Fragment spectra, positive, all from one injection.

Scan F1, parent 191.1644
{117.0912, 100} <C6H13O2+ loss of C4H10O>; {173.0965, 16}; {115.1121, 16} <C7H15O+ loss of C3H8O2>; {145.1015, 15}; {131.0858, 14}; {133.1011, 9}; {95.0858, 8} <C7H11+ loss of C3H12O3>; {99.0806, 8} <C6H11O+ loss of C4H12O2>; {105.0703, 8}; {81.0703, 8} <C6H9+>; {173.1329, 7}; {149.0959, 6}; {135.0805, 6}; {117.0699, 6}; {107.0859, 6} <C8H11+ loss of C2H12O3>; {75.0444, 5} <C3H7O2+>; {101.0962, 5} <C6H13O+ loss of C4H10O2>; {119.0859, 5}; {147.9943, 5}; {163.0759, 5}; {163.1121, 4}; {100.0759, 4}
Result: C10H23O3+; most likely C10H22O3 as [M+H]+. No structure assigned. RT = 6.7 min

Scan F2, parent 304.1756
{255.1230, 100} <C13H19O5+ loss of CH7NO>; {237.1131, 99} <C13H17O4+ loss of CH9NO2>; {177.0912, 70} <C11H13O2+>; {209.1173, 66} <C12H17O3+ loss of C2H9NO3>; {195.1016, 52} <C11H15O3+>; {259.1444, 37}; {205.0873, 36} <C12H13O3+ loss of C2H13NO3>; {99.0443, 36} <C5H7O2+>; {223.0976, 36} <C12H15O4+ loss of C2H11NO2>; {269.1388, 34} <C14H21O5+ loss of H2O + NH3>; {191.0816, 33}; {107.0857, 30} <C8H11+>; {149.0967, 28} <C10H13O+>; {223.1334, 27} <C13H19O3+ loss of CH7NO3>; {135.0810, 25} <C9H11O+>; {286.1488, 25}; {95.0858, 25} <C7H11+>; {121.1013, 23} <C9H13+>; {219.1025, 23} <C13H15O3+ loss of CH11NO3>; {191.1076, 23} <C12H15O2+>; {159.0809, 22} <C11H11O+>; {75.0445, 21} <C3H7O2+>
Result: C14H26NO6+; most likely C14H22O6 as [M+NH4]+. No structure assigned. RT = 6.9 min

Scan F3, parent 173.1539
{99.0806, 100} <C6H11O+ loss of C4H10O>; {150.0146, 60}; {81.0702, 34} <C6H9+ loss of C4H12O2>; {122.0195, 32}; {95.0857, 24} <C7H11+ loss of C3H10O2>; {131.0858, 21}; {145.1011, 20}; {132.0037, 17}; {117.0700, 15}; {85.0650, 12} <C5H9O+ loss of C5H12O>; {117.0913, 12} <C6H13O2+ loss of C4H8>; {113.0596, 10}; {113.0963, 10} <C7H13O+ loss of C3H8O>; {145.0651, 8}; {99.0035, 5}; {158.1092, 5}; {109.1015, 5} <C8H13+ loss of C2H8O2>; {155.0706, 5}; {111.0443, 5}; {141.0908, 4}; {99.0440, 4}
Result: C10H21O2+; most likely C10H20O2 as [M+H]+. No structure assigned. RT = 6.9 min

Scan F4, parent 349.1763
{285.1235, 100} <C16H17N2O3+ loss of C2H8O2>; {257.1289, 76} <C15H17N2O2+ loss of C3H8O3>; {317.1497, 41} <C17H21N2O4+ loss of CH4O>; {243.1140, 13} <C14H15N2O2+>; {229.1359, 7}; {240.1020, 4} <C15H14NO2+>
Result: C18H25N2O5+; most likely C18H24N2O5 as [M+H]+. No structure assigned. RT = 7.0 min

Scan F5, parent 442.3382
{89.0599, 100} <C4H9O2+>; {117.0911, 70} <C6H13O2+>; {133.0861, 60} <C6H13O3+>; {143.1069, 50} <C8H15O2+>; {111.0806, 31} <C7H11O+>; {155.1069, 31} <C9H15O2+>; {177.1125, 31} <C8H17O4+>; {175.1332, 30} <C9H19O3+>; {83.0858, 28} <C6H11+>; {393.2485, 24}; {129.0911, 12} <C7H13O2+>; {233.1754, 9} <C12H25O4+>; {99.0442, 9} <C5H7O2+>; {115.0755, 7} <C6H11O2+>; {425.3168, 7}; {407.1645, 6}; {283.1736, 6}; {87.0443, 6} <C4H7O2+>; {393.1536, 6}; {117.0547, 4} <C5H9O3+>
Result: C21H48NO8+; most likely C21H44O8 as [M+NH4]+. No structure assigned. RT = 7.0 min

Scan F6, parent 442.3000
{117.0912, 100} <C6H13O2+>; {89.0599, 80} <C4H9O2+>; {143.1070, 57} <C8H15O2+>; {133.0862, 51} <C6H13O3+>; {175.1333, 44} <C9H19O3+>; {127.0756, 39} <C7H11O2+>; {117.0548, 34} <C5H9O3+>; {111.0807, 30} <C7H11O+>; {155.1069, 27} <C9H15O2+>; {83.0858, 26} <C6H11+>; {177.1125, 26} <C8H17O4+>; {393.2477, 19} <C19H37O8+ loss of CH7NO>; {115.0757, 17} <C6H11O2+>; {233.1749, 13} <C12H25O4+>; {99.0443, 13} <C5H7O2+>; {425.3139, 11}; {129.0912, 9} <C7H13O2+>; {407.1641, 9}; {442.3048, 7} <C20H44NO9+ precursor>; {393.1517, 7}; {283.1745, 6} <C12H27O7+>; {99.0807, 6} <C6H11O+>
Result: C20H44NO9+; most likely C20H40O9 as [M+NH4]+. No structure assigned. RT = 7.0 min

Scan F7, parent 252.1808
{117.0548, 100} <C5H9O3+>; {179.0917, 12} <C7H15O5+ loss of C4H11N>; {235.1544, 11} <C11H23O5+ loss of NH3>; {103.0755, 8} <C5H11O2+>
Result: Composition C11H26NO5+; not identified further. Class: Carboxylic acids and derivatives. RT = 7.1 min

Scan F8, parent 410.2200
{375.1811, 100} <C21H27O6+ loss of H2O + NH3>; {393.1954, 75}; {343.1544, 56} <C20H23O5+ loss of CH9NO2>; {361.1655, 51} <C20H25O6+ loss of CH7NO>; {357.1699, 48} <C21H25O5+ loss of 2 H2O + NH3>; {315.1594, 48} <C19H23O4+ loss of C2H9NO3>; {329.1750, 46} <C20H25O4+ loss of CH7NO3>; {347.1860, 44} <C20H27O5+ loss of CH5NO2>; {269.1542, 36} <C18H21O2+>; {375.1421, 35}; {393.1530, 34}; {297.1488, 33} <C19H21O3+>; {315.1225, 28} <C18H19O5+ loss of C3H13NO2>; {347.1489, 27} <C19H23O6+ loss of C2H9NO>; {283.1330, 27} <C18H19O3+>; {255.1379, 27}; {333.1701, 26} <C19H25O5+ loss of C2H7NO2>; {361.1275, 26}; {301.1435, 26} <C18H21O4+>; {269.1215, 25}; {119.0854, 25} <C9H11+>; {227.1436, 24} <C16H19O+>
Result: C21H32NO7+; most likely C21H28O7 as [M+NH4]+. No structure assigned. RT = 7.2 min

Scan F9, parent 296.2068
{117.0548, 100} <C5H9O3+>; {101.0599, 27} <C5H9O2+>; {113.0963, 21} <C7H13O+>; {89.0599, 18} <C4H9O2+>; {145.1226, 15} <C8H17O2+>; {223.1181, 9} <C9H19O6+ loss of C4H11N>; {279.1589, 8}; {178.0690, 7}; {261.1489, 7}; {175.1314, 5}; {279.1822, 5}; {101.0963, 4} <C6H13O+>; {278.1205, 4}
Result: C13H30NO6+; most likely C13H26O6 as [M+NH4]+. No structure assigned. Class: Carboxylic acids and derivatives. RT = 7.2 min.
Possible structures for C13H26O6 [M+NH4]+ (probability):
  0.44 methyl 2-[2-[2-(2-butoxyethoxy)ethoxy]ethoxy]acetate, CCCCOCCOCCOCCOCC(=O)OC
  0.03 3-[2-[2-(2-butoxyethoxy)ethoxy]ethoxy]propanoic acid, CCCCOCCOCCOCCOCCC(=O)O
  0.53 not listed

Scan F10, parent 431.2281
{111.0440, 100} <C6H7O2+>; {187.0964, 67} <C9H15O4+>; {129.0545, 33} <C6H9O3+>; {169.0859, 30} <C9H13O3+>; {101.0597, 29} <C5H9O2+>; {245.1383, 25} <C12H21O5+>; {227.1279, 24} <C12H19O4+>; {83.0492, 21} <C5H7O+>; {431.2276, 14} <C21H35O9+ precursor>; {373.1858, 13} <C18H29O8+ loss of C3H6O>; {147.0651, 6} <C6H11O4+>; {95.0855, 6} <C7H11+>; {85.0285, 5} <C4H5O2+>; {141.0909, 5} <C8H13O2+>; {123.0804, 4} <C8H11O+>
Result: Composition C21H35O9+; not identified further. RT = 7.2 min

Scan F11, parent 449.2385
{245.1386, 100} <C12H21O5+>; {111.0442, 69} <C6H7O2+>; {187.0968, 66} <C9H15O4+>; {431.2283, 36} <C21H35O9+ loss of H2O>; {129.0548, 33} <C6H9O3+>; {169.0862, 26} <C9H13O3+>; {373.1863, 23} <C18H29O8+ loss of C3H8O2>; {101.0599, 23} <C5H9O2+>; {227.1282, 20} <C12H19O4+>; {83.0494, 13} <C5H7O+>; {147.0654, 8} <C6H11O4+>
Result: C21H37O10+; most likely C21H36O10 as [M+H]+. No structure assigned. RT = 7.2 min

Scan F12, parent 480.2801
{245.1388, 100} <C12H21O5+>; {431.2285, 56} <C21H35O9+ loss of CH7NO>; {187.0970, 36} <C9H15O4+>; {373.1866, 28}; {111.0443, 27} <C6H7O2+>; {169.0865, 12} <C9H13O3+>; {129.0548, 12} <C6H9O3+>; {101.0599, 9} <C5H9O2+>; {445.1759, 8}; {227.1269, 8}; {95.0856, 6} <C7H11+>; {447.3471, 6}; {83.0495, 6} <C5H7O+>; {107.0859, 6} <C8H11+>; {445.2277, 6}; {145.1018, 5} <C11H13+>; {385.1650, 5}; {81.0701, 5} <C6H9+>; {463.1978, 5}; {133.1015, 5} <C10H13+>; {109.0652, 5} <C7H9O+>; {99.0444, 5} <C5H7O2+>
Result: C22H42NO10+; most likely C22H38O10 as [M+NH4]+. No structure assigned. RT = 7.2 min

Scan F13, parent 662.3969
{117.0548, 100} <C5H9O3+>; {115.0756, 33} <C6H11O2+>; {89.0599, 10} <C4H9O2+>; {161.0812, 9} <C7H13O4+>; {133.0865, 8} <C6H13O3+>; {87.0444, 6} <C4H7O2+>
Result: C29H60NO15+; most likely C29H56O15 as [M+NH4]+. No structure assigned. RT = 7.3 min.
Possible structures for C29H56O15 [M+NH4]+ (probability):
  0.37 C=COCCOCCOCCOCCOCCOCCOCCOCCOCCOCCOCCOCCOCC(=O)OC
  0.12 C=COCCOCCOCCOCCOCCOCCOCCOCCOCCOCCOCCOCCOCCC(=O)O
  0.51 not listed

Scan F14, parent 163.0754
{105.0337, 100} <C7H5O+ loss of C3H6O>; {163.0757, 39} <C10H11O2+ precursor>; {133.0287, 7} <C8H5O2+ loss of C2H6>; {135.0443, 6} <C8H7O2+ loss of C2H4>; {145.0650, 4} <C10H9O+ loss of H2O>
Result: Composition C10H11O2+; not identified further. RT = 7.3 min

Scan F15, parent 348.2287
{124.0871, 100} <C6H10N3+>; {170.0926, 54} <C7H12N3O2+>; {348.2276, 45} <C19H30N3O3+ precursor>; {302.2227, 15} <C18H28N3O+ loss of CH2O2>; {109.0761, 10} <C6H9N2+>; {330.2158, 4}; {257.1383, 4}
Result: C19H30N3O3+; most likely C19H29N3O3 as [M+H]+. No structure assigned. RT = 7.4 min

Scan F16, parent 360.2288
{124.0871, 100} <C6H10N3+>; {184.1083, 59} <C8H14N3O2+>; {360.2285, 59} <C20H30N3O3+ precursor>; {300.2070, 17} <C18H26N3O+ loss of C2H4O2>; {109.0762, 6} <C6H9N2+>
Result: Ion formula probably C20H30N3O3+. Class: Carboxylic acids and derivatives. RT = 7.4 min

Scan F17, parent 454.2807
{422.2549, 100} <C23H36NO6+ loss of CH4O>; {192.1387, 72} <C12H18NO+>; {175.1120, 67} <C12H15O+>; {193.1228, 53} <C12H17O2+>; {99.0442, 47} <C5H7O2+>; {163.0756, 39} <C10H11O2+>; {404.2436, 38} <C23H34NO5+ loss of CH6O2>; {419.2151, 37}; {109.0650, 31} <C7H9O+>; {210.1498, 29} <C12H20NO2+>; {165.1277, 29} <C11H17O+>; {401.1986, 27}; {121.0649, 26} <C8H9O+>; {133.1014, 25} <C10H13+>; {373.2022, 25} <C22H29O5+ loss of C2H11NO2>; {359.1866, 24} <C21H27O5+ loss of C3H13NO2>; {387.1828, 23}; {341.1756, 22} <C21H25O4+>; {419.1667, 22}; {147.1175, 21} <C11H15+>; {81.0702, 21} <C6H9+>; {135.0806, 20} <C9H11O+>
Result: Composition C24H40NO7+; not identified further. RT = 7.5 min

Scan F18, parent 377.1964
{87.0443, 100} <C4H7O2+>; {155.0705, 73} <C8H11O3+>; {101.0599, 65} <C5H9O2+>; {119.0705, 52} <C5H11O3+>; {173.0814, 25} <C8H13O4+>; {377.1967, 25} <C21H29O6+ precursor>; {205.1070, 21} <C9H17O5+>; {292.1985, 12}; {359.1862, 11} <C21H27O5+ loss of H2O>; {187.0971, 8} <C9H15O4+>; {299.1647, 8} <C19H23O3+ loss of C2H6O3>; {313.1801, 8} <C20H25O3+ loss of CH2O2 + H2O>; {341.1759, 7} <C21H25O4+ loss of 2 H2O>; {107.0854, 7} <C8H11+>; {281.1542, 6} <C19H21O2+ loss of C2H8O4>; {123.0807, 6} <C8H11O+>; {239.1446, 6}; {99.0441, 6} <C5H7O2+>; {225.1279, 5} <C16H17O+>; {215.1063, 5} <C14H15O2+>; {191.0915, 5} <C8H15O5+>; {105.0548, 5} <C4H9O3+>
Result: Composition C21H29O6+; not identified further. RT = 7.5 min

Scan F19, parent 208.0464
{88.0217, 100} <C3H6NS+>; {122.0094, 10} <C3H8NS2+ loss of C4H6O2>; {84.9599, 10}; {143.9970, 4}
Result: C7H14NO2S2+; most likely C7H13NO2S2 as [M+H]+. No structure assigned. RT = 7.5 min.
Possible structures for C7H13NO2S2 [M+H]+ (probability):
  0.28 methyl 3-(dimethylcarbamothioylsulfanyl)propanoate, COC(=O)CCSC(=S)N(C)C
  0.07 CC(CC(=O)O)SC(=S)N(C)C (in silico)
  0.65 not listed

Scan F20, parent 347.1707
{187.0968, 100} <C9H15O4+>; {201.1119, 48} <C10H17O4+>; {111.0443, 45} <C6H7O2+>; {329.1756, 27}; {129.0549, 20} <C6H9O3+>; {301.1806, 16}; {283.1696, 16}; {101.0598, 16} <C5H9O2+>; {269.1538, 15}; {311.1641, 13}; {287.1644, 12}; {241.1221, 12}; {329.1381, 12}; {157.1013, 11} <C12H13+>; {171.1174, 11} <C13H15+>; {93.0703, 11} <C7H9+>; {213.1283, 11} <C15H17O+>; {255.1386, 11}; {161.0965, 11} <C11H13O+>; {145.1014, 10} <C11H13+>; {95.0856, 10} <C7H11+>; {83.0495, 10} <C5H7O+>
Result: C16H27O8+; most likely C16H26O8 as [M+H]+. No structure assigned. RT = 7.6 min

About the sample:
Source given for the study: environmental samples
Mass spectrometer: Q Exactive
Setting: coral reef, Moorea
Extract: solid-phase extraction (PPL)
Material: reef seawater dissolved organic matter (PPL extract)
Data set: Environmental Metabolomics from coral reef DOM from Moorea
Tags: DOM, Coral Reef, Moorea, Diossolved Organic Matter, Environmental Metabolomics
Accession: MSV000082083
